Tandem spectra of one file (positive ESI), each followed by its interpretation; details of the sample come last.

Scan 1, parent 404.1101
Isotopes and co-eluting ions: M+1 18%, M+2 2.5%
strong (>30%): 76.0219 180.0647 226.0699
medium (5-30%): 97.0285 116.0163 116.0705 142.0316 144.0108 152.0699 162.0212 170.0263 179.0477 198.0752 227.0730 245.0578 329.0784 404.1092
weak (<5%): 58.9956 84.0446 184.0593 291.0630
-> Level 4: C15H21N3O8S | [M+H]+. RT = 8.5 min Collision energy 30.
Annotated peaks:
  58.9956 C2H3S+
  76.0219 C2H6NS+
  84.0446 C4H6NO+
  97.0285 C5H5O2+
  116.0163 C4H6NOS+
  116.0705 C5H10NO2+
  142.0316 C6H8NOS+
  144.0108 C5H6NO2S+
  152.0699 C8H10NO2+
  162.0212 C5H8NO3S+
  170.0263 C7H8NO2S+
  179.0477 C5H11N2O3S+
  180.0647 C9H10NO3+
  184.0593 C8H10NO4+
  198.0752 C9H12NO4+
  226.0699 C10H12NO5+
  245.0578 C9H13N2O4S+
  404.1092 precursor

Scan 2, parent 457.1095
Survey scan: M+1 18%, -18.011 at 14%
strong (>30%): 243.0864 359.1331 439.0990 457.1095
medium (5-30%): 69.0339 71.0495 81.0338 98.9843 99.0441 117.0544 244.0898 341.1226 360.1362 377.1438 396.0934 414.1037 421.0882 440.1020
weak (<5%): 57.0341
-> Neutral formula C17H21N4O9P ([M+H]+); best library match flavin mononucleotide, SMILES Cc1cc2nc3c(=O)[nH]c(=O)nc-3n(CC(O)C(O)C(O)COP(=O)(O)O)c2cc1C. RT = 8.4 min Collision energy 30.
Annotated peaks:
  57.0341 C3H5O+
  69.0339 C4H5O+
  71.0495 C4H7O+
  81.0338 C5H5O+
  98.9843 H4O4P+
  99.0441 C5H7O2+
  117.0544 C5H9O3+
  377.1438 C17H21N4O6+ loss of HPO3
  457.1095 precursor

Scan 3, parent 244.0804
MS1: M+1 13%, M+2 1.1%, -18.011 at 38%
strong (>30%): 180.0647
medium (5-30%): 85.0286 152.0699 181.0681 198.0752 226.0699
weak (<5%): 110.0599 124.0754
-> Ion C10H14NO6+, likely [M+H]+ of C10H13NO6; structure open. Likely class: Carboxylic acids and derivatives. RT = 8.4 min Collision energy 30.
Annotated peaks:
  85.0286 C4H5O2+
  110.0599 C6H8NO+
  124.0754 C7H10NO+
  152.0699 C8H10NO2+ loss of C2H4O4
  180.0647 C9H10NO3+ loss of CH2O2 + H2O
  198.0752 C9H12NO4+ loss of CH2O2
  226.0699 C10H12NO5+ loss of H2O

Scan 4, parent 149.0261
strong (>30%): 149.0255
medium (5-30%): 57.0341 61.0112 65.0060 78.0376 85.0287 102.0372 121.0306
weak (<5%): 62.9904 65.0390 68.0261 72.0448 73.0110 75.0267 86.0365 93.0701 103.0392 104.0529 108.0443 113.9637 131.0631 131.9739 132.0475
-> Composition C5H9O3S+; not identified further. Another ion of the same compound would help confirm this. RT = 8.4 min Collision energy 30.
Annotated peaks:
  57.0341 C3H5O+ loss of C2H4O2S
  61.0112 C2H5S+ loss of C3H4O3
  62.9904 CH3OS+ loss of C4H6O2
  65.0060 CH5OS+ loss of C4H4O2
  65.0390 C5H5+ loss of H4O3S
  73.0110 C3H5S+ loss of C2H4O3
  75.0267 C3H7S+ loss of C2H2O3
  85.0287 C4H5O2+ loss of CH4OS
  121.0306 C4H9O2S+ loss of CO
  149.0255 precursor

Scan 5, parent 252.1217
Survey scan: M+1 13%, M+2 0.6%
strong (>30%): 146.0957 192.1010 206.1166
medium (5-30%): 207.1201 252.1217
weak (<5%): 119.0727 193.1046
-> Ion C13H18NO4+, likely [M+H]+ of C13H17NO4; structure open. RT = 8.4 min Collision energy 30.
Annotated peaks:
  146.0957 C10H12N+
  192.1010 C11H14NO2+ loss of C2H4O2
  206.1166 C12H16NO2+ loss of CH2O2
  252.1217 precursor
Structure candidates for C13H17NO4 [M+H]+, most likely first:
  COC(=O)C(C)NC(Cc1ccccc1)C(=O)O (in silico) 10%
  1-methyl hydrogen 3-phenyl-2(s),2'(s)-iminodipropionate, COC(=O)C(Cc1ccccc1)NC(C)C(=O)O 8%
  CC(CC(=O)O)NC(Cc1ccccc1)C(=O)O (in silico) 4%
  not listed 78%

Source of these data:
Organism or sample type: Homo sapiens
Strain: RKO
Time: 72 h pyruvate deprivation
Material: colorectal cancer cells
Method: positive mode, HSS T3 reversed phase
Genotype: SIRT3 knockdown (shSIRT3)
Treatment: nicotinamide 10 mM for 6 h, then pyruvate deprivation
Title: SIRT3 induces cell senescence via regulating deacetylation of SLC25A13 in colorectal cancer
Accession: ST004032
